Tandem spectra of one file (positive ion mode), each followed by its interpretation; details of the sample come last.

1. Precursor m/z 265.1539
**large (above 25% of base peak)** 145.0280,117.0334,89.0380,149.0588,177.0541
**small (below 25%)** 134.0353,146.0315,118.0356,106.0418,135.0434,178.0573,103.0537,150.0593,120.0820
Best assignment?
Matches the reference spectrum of Feruloylputrescine. Formula C14H20N2O3, ion [M+H]+, structure COc1cc(C=CC(=O)NCCCCN)ccc1O. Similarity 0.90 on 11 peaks. tR 2.9 min.
Assigned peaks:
89.0380 = C7H5+
103.0537 = C8H7+
117.0334 = C8H5O+
134.0353 = C8H6O2+•
135.0434 = C8H7O2+
145.0280 = C9H5O2+
149.0588 = C9H9O2+ (*C=Cc1ccc(O)c(OC)c1)
177.0541 = C10H9O3+ feruloyl acylium

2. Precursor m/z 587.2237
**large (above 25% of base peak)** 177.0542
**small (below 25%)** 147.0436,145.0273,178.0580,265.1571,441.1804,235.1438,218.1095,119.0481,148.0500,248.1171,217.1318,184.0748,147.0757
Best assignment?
Ion C29H35N2O11+, likely [M+H]+ of C29H34N2O11; structure open. tR 3.8 min.
Assigned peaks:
145.0273 = C9H5O2+
147.0436 = C9H7O2+
177.0542 = C10H9O3+
265.1571 = C19H21O+
441.1804 = C27H25N2O4+

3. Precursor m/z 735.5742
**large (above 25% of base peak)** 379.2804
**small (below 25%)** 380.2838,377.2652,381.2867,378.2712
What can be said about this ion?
Composition C42H80NaO8+; not identified further. tR 8.2 min.
Assigned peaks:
377.2652 = C21H38NaO4+
379.2804 = C21H40NaO4+

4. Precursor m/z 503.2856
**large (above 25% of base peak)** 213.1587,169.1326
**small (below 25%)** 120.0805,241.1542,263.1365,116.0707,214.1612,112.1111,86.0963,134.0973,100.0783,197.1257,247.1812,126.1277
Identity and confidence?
Composition C26H39N4O6+; not identified further. tR 4.2 min.
Assigned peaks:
86.0963 = C5H12N+
112.1111 = C7H14N+
116.0707 = C5H10NO2+
120.0805 = C8H10N+
169.1326 = C9H17N2O+
213.1587 = C11H21N2O2+
241.1542 = C12H21N2O3+
247.1812 = C15H23N2O+

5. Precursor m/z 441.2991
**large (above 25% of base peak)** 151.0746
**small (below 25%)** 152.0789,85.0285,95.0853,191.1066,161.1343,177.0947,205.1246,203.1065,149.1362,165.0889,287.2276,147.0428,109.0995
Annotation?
Composition C28H41O4+; not identified further. Class: Prenol lipids. tR 6.6 min.
Assigned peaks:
85.0285 = C4H5O2+
95.0853 = C7H11+
147.0428 = C9H7O2+
151.0746 = C9H11O2+
191.1066 = C12H15O2+
203.1065 = C13H15O2+
Possible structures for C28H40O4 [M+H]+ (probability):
13'-carboxy-gamma-tocotrienol, CC(=CCCC(C)=CCCC1(C)CCc2cc(O)c(C)c(C)c2O1)CCC=C(C)C(=O)O, p=0.16
CC(=CCCC(C)=CCCC1(C)CCc2c(C)c(O)cc(C)c2O1)CCC=C(C)C(=O)O, p=0.13
not listed, p=0.71

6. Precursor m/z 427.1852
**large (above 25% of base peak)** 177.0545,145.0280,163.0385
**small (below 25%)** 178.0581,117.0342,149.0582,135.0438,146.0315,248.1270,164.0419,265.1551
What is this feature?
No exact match. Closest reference: Feruloylputrescine, COc1cc(C=CC(=O)NCCCCN)ccc1O ([M+H]+ 265.1547), shifted by +162.0317 (+C9H6O3). (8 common, 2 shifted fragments) Formula C23H26N2O6, [M+H]+. Probably a caffeoyl group added; the site is not known. The scaffold is a hypothesis. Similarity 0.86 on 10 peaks. tR 4.1 min.
Assigned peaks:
117.0342 = C8H5O+
135.0438 = C8H7O2+
145.0280 = C9H5O2+
177.0545 = C10H9O3+
248.1270 = C14H18NO3+
265.1551 = C14H21N2O3+

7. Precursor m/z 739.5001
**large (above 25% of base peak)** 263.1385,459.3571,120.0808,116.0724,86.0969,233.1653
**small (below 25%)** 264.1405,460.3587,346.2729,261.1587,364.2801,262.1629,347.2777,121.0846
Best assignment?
Ion C42H67N4O7+, likely [M+H]+ of C42H66N4O7; structure open. Class: Carboxylic acids and derivatives. tR 8.0 min.
Assigned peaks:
86.0969 = C5H12N+
120.0808 = C8H10N+
233.1653 = C14H21N2O+
261.1587 = C15H21N2O2+
263.1385 = C14H19N2O3+
346.2729 = C22H36NO2+
364.2801 = C17H38N3O5+
459.3571 = C28H47N2O3+

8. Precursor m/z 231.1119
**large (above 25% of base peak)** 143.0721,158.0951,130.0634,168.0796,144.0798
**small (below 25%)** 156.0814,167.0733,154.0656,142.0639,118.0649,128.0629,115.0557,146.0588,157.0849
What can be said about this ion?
Tetrahydroharman-3-carboxylic acid, C13H14N2O2, [M+H]+, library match (level 2). SMILES O=C(O)C1Cc2c([nH]c3ccccc23)C(C)N1 Stereochemistry is not determined. tR 2.9 min.
Assigned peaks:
118.0649 = C8H8N+
142.0639 = C10H8N+ (C3H7NO2 lost)
143.0721 = C10H9N+•
144.0798 = C10H10N+ (C3H5NO2 lost)
146.0588 = C9H8NO+ (C4H7NO lost)
154.0656 = C11H8N+ (C2H7NO2 lost)
156.0814 = C11H10N+ (C2H5NO2 lost)
158.0951 = C11H12N+ (C2H3NO2 lost)
167.0733 = C12H9N+•
168.0796 = C12H10N+ (CH5NO2 lost)

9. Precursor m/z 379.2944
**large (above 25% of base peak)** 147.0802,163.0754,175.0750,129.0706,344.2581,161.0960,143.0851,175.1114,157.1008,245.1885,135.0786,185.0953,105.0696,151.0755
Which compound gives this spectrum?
Level 4: C22H39N2O3+. tR 5.3 min.
Assigned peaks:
105.0696 = C8H9+
143.0851 = C11H11+
147.0802 = C10H11O+
151.0755 = C9H11O2+
157.1008 = C12H13+
161.0960 = C11H13O+
163.0754 = C10H11O2+
175.0750 = C11H11O2+
175.1114 = C12H15O+
185.0953 = C13H13O+
245.1885 = C17H25O+
344.2581 = C22H34NO2+ (H2O + NH3 lost)

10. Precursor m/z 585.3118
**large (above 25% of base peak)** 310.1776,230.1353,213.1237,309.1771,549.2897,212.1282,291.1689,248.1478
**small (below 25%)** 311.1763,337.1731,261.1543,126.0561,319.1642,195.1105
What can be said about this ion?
Ion C27H45N4O10+, likely [M+H]+ of C27H44N4O10; structure open. tR 2.8 min.
Assigned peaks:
212.1282 = C11H18NO3+
213.1237 = C10H17N2O3+
248.1478 = C11H22NO5+
261.1543 = C10H21N4O4+
291.1689 = C16H23N2O3+
309.1771 = C11H25N4O6+
311.1763 = C19H23N2O2+
319.1642 = C17H23N2O4+
549.2897 = C27H41N4O8+ (2 H2O lost)
Possible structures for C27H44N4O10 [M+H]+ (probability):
CC(C)CC(NCC(=O)C(O)C(O)C(O)CO)C(=O)N1CCCC1C(=O)N1CCCC1C(=O)N1CCCC1C(=O)O (in silico), p=0.15
CCC(C)C(NCC(=O)C(O)C(O)C(O)CO)C(=O)N1CCCC1C(=O)N1CCCC1C(=O)N1CCCC1C(=O)O (in silico), p=0.05
not listed, p=0.80

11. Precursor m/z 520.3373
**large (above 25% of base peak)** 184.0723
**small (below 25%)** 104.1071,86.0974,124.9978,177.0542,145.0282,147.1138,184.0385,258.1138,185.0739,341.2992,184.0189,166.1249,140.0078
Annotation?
Lipid: LPC 18:2 (C26H50NO7P, [M+H]+). The chain is known only by its carbons and double bonds. tR 7.4 min.
Assigned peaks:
104.1071 = C5H14NO+
145.0282 = C9H5O2+
177.0542 = C10H9O3+
184.0385 = C11H6NO2+
184.0723 = C5H15NO4P+

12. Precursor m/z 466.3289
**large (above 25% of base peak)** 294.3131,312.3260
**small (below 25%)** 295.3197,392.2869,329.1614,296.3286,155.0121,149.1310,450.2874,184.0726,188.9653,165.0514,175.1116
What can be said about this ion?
[M+H]+ of LPE O-18:1, C23H48NO6P; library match, given at the level the spectrum supports. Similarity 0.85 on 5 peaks. tR 7.4 min.
Assigned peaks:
312.3260 = C20H42NO+

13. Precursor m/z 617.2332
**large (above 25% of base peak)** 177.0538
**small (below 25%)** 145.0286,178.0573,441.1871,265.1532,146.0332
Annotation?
Ion C30H37N2O12+, likely [M+H]+ of C30H36N2O12; structure open. tR 3.5 min.
Assigned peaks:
145.0286 = C9H5O2+
177.0538 = C10H9O3+
Possible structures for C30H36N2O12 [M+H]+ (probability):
COc1cc(C=CC(=O)NCCCCNC(=O)C=Cc2ccc(OC3OC(C(=O)O)C(O)C(O)C3O)c(OC)c2)ccc1O (in silico), p=0.20
not listed, p=0.80

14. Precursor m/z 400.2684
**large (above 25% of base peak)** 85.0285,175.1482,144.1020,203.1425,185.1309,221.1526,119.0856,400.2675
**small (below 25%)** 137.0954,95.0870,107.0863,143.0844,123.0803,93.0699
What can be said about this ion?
CAR 14:2;O2, C21H37NO6, [M+H]+; acylcarnitine by its class-specific fragments. tR 4.9 min.
Assigned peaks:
85.0285 = C4H5O2+
93.0699 = C7H9+
119.0856 = C9H11+
123.0803 = C8H11O+
137.0954 = C9H13O+
143.0844 = C11H11+
144.1020 = C7H14NO2+
175.1482 = C13H19+
203.1425 = C14H19O+
221.1526 = C14H21O2+
400.2675 = C21H38NO6+ (precursor)

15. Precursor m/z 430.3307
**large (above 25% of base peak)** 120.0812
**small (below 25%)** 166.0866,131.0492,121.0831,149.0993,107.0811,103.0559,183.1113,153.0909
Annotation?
Ion C27H44NO3+, likely [M+H]+ of C27H43NO3; structure open. tR 8.7 min.
Assigned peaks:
120.0812 = C8H10N+
131.0492 = C9H7O+
166.0866 = C9H12NO2+

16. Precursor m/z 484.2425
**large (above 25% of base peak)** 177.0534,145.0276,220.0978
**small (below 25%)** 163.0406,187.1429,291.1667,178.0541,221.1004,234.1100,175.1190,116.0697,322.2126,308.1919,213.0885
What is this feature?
[M+H]+ of C26H33N3O6: Caffeoyl,feruloyl-spermidine, COc1cc(C=CC(=O)NCCCCNCCCNC(=O)C=Cc2ccc(O)c(O)c2)ccc1O, or an isomer much like it. tR 3.6 min.
Assigned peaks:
116.0697 = C5H10NO2+
145.0276 = C9H5O2+
177.0534 = C10H9O3+
187.1429 = C9H19N2O2+
220.0978 = C15H12N2+•
322.2126 = C17H28N3O3+
Possible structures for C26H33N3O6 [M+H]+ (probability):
Caffeoyl,feruloyl-spermidine, COc1cc(C=CC(=O)NCCCCNCCCNC(=O)C=Cc2ccc(O)c(O)c2)ccc1O, p=0.18
COc1cc(C=CC(=O)N(CCCCN)CCCNC(=O)C=Cc2ccc(O)c(O)c2)ccc1O (in silico), p=0.03
not listed, p=0.79

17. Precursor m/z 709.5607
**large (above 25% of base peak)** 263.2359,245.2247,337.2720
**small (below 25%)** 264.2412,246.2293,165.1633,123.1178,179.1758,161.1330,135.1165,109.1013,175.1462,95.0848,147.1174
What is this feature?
Composition C42H77O8+; not identified further. tR 7.8 min.
Assigned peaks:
95.0848 = C7H11+
109.1013 = C8H13+
135.1165 = C10H15+
147.1174 = C11H15+
161.1330 = C12H17+
165.1633 = C12H21+
245.2247 = C18H29+
263.2359 = C18H31O+
337.2720 = C21H37O3+

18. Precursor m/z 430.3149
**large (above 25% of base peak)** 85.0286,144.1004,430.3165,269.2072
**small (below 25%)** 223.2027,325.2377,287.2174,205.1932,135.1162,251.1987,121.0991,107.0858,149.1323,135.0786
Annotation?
Lipid: CAR 16:1;O2 (C23H43NO6, [M+H]+). tR 5.7 min.
Assigned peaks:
85.0286 = C4H5O2+
107.0858 = C8H11+
135.1162 = C10H15+
149.1323 = C11H17+
251.1987 = C16H27O2+
325.2377 = C19H33O4+
430.3165 = C23H44NO6+ (precursor)

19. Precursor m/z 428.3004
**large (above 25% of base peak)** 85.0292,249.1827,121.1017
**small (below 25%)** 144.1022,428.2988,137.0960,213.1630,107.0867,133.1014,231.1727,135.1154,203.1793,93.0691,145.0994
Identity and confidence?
Level 3: CAR 16:2;O2 | C23H41NO6 | [M+H]+. tR 5.4 min.
Assigned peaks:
93.0691 = C7H9+
121.1017 = C9H13+
133.1014 = C10H13+
137.0960 = C9H13O+
144.1022 = C7H14NO2+
203.1793 = C15H23+
213.1630 = C16H21+
231.1727 = C16H23O+
428.2988 = C23H42NO6+ (precursor)

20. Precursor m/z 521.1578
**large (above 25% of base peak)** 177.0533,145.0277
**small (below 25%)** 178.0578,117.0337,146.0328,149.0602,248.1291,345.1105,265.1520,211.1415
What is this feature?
Composition C24H29N2O9S+; not identified further. Class: Cinnamic acids and derivatives. tR 3.9 min.
Assigned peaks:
117.0337 = C8H5O+
145.0277 = C9H5O2+
149.0602 = C9H9O2+
177.0533 = C10H9O3+

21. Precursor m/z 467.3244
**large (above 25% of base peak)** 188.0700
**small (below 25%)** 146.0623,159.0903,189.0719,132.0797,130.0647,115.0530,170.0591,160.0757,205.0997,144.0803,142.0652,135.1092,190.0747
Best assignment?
[M+H]+ of FA 18:2 amide of tryptophan, C29H42N2O3; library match, given at the level the spectrum supports. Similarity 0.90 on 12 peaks. tR 8.0 min.
Assigned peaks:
130.0647 = C9H8N+
132.0797 = C9H10N+
142.0652 = C10H8N+
144.0803 = C10H10N+
159.0903 = C10H11N2+
170.0591 = C11H8NO+
188.0700 = C11H10NO2+
205.0997 = C16H13+

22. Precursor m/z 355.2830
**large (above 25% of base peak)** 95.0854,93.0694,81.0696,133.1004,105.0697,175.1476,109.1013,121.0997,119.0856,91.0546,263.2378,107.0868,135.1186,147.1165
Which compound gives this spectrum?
Ion C21H39O4+, likely [M+H]+ of C21H38O4; structure open. tR 7.7 min.
Assigned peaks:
81.0696 = C6H9+
91.0546 = C7H7+
93.0694 = C7H9+
95.0854 = C7H11+
105.0697 = C8H9+
109.1013 = C8H13+
119.0856 = C9H11+
133.1004 = C10H13+
147.1165 = C11H15+
175.1476 = C13H19+

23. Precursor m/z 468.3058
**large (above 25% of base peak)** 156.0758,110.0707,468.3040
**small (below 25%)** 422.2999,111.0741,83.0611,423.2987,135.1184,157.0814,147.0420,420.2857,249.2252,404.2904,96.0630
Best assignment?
Ion C24H42N3O6+, likely [M+H]+ of C24H41N3O6; structure open. tR 4.5 min.
Assigned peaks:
83.0611 = C4H7N2+
110.0707 = C5H8N3+
156.0758 = C6H10N3O2+
404.2904 = C23H38N3O3+ (CH2O2 + H2O lost)
420.2857 = C23H38N3O4+ (CH4O2 lost)
422.2999 = C23H40N3O4+ (CH2O2 lost)
468.3040 = C24H42N3O6+ (precursor)

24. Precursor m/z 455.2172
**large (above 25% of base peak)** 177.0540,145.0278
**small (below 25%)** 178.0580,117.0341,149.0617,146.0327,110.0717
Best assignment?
Composition C25H31N2O6+; not identified further. Class: Cinnamic acids and derivatives. tR 4.5 min.
Assigned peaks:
117.0341 = C8H5O+
145.0278 = C9H5O2+
177.0540 = C10H9O3+

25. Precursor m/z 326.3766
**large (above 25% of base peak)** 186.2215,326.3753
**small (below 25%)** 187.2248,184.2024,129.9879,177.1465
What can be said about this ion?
Composition C22H48N+; not identified further. tR 11.6 min.
Assigned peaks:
186.2215 = C12H28N+
326.3753 = C22H48N+ (precursor)

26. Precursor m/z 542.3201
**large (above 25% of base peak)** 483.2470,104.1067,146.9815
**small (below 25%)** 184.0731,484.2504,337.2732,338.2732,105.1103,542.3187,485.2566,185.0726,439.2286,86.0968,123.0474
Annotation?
Ion C26H50NNaO7P+, likely [M+Na]+ of C26H50NO7P; structure open. tR 6.5 min.
Assigned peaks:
104.1067 = C5H14NO+
146.9815 = C2H5NaO4P+
337.2732 = C21H37O3+
483.2470 = C23H41NaO7P+ (C3H9N lost)
542.3187 = C26H50NNaO7P+ (precursor)

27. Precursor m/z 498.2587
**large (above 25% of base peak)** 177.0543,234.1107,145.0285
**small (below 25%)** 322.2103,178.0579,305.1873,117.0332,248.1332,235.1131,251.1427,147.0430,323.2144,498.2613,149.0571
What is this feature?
Tentative: Di-feruloyl-spermidine (C27H35N3O6, [M+H]+), COc1cc(C=CC(=O)NCCCCNCCCNC(=O)C=Cc2ccc(O)c(OC)c2)ccc1O, or a close isomer. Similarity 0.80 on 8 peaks. tR 3.8 min.
Assigned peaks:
145.0285 = C9H5O2+
177.0543 = C10H9O3+
234.1107 = C13H16NO3+
305.1873 = C20H23N3+•
322.2103 = C17H28N3O3+
498.2613 = C27H36N3O6+ (precursor)

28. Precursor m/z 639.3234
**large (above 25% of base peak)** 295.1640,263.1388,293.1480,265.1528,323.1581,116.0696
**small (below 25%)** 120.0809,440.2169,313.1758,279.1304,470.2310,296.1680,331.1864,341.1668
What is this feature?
Ion C30H47N4O11+, likely [M+H]+ of C30H46N4O11; structure open. tR 3.5 min.
Assigned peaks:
116.0696 = C5H10NO2+
120.0809 = C8H10N+
263.1388 = C14H19N2O3+
265.1528 = C14H21N2O3+
293.1480 = C15H21N2O4+
295.1640 = C15H23N2O4+
313.1758 = C15H25N2O5+
323.1581 = C16H23N2O5+
331.1864 = C15H27N2O6+
341.1668 = C11H25N4O8+
440.2169 = C26H32O6+•
470.2310 = C18H36N3O11+
Possible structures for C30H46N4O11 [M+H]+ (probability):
CC(C)CC(NC(=O)C(NCC(=O)C(O)C(O)C(O)CO)C(C)O)C(=O)NC(Cc1ccccc1)C(=O)N1CCCC1C(=O)O (in silico), p=0.18
not listed, p=0.82

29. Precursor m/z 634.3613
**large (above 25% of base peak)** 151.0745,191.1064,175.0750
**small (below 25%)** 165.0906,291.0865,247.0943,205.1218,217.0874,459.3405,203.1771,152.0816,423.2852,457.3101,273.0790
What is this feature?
Ion C34H52NO10+, likely [M+NH4]+ of C34H48O10; structure open. tR 6.6 min.
Assigned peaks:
151.0745 = C9H11O2+
165.0906 = C10H13O2+
175.0750 = C11H11O2+
191.1064 = C12H15O2+
205.1218 = C13H17O2+
217.0874 = C16H11N+•
291.0865 = C15H15O6+
457.3101 = C32H41O2+

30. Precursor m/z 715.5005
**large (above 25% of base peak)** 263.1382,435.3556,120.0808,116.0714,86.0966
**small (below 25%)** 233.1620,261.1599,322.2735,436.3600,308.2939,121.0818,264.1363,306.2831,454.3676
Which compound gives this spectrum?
Ion C40H67N4O7+, likely [M+H]+ of C40H66N4O7; structure open. Class: Polypeptides. tR 8.2 min.
Assigned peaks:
86.0966 = C5H12N+
120.0808 = C8H10N+
261.1599 = C15H21N2O2+
263.1382 = C14H19N2O3+
308.2939 = C20H38NO+
322.2735 = C20H36NO2+
435.3556 = C26H47N2O3+
454.3676 = C30H48NO2+

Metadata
Species: Mus musculus
MS platform: maXis
Sample metadata: method: C18 reverse phase, ESI positive, maXis Impact HD; extract: methanol-water (7:3); material: feces; health: healthy; treatment: gavage of phenylalanocholic, leucocholic and tyrosocholic acid mix; background: antibiotic treated (ampicillin, vancomycin, neomycin, metronidazole)
Study: Antibiotic Mice All Tissue
MassIVE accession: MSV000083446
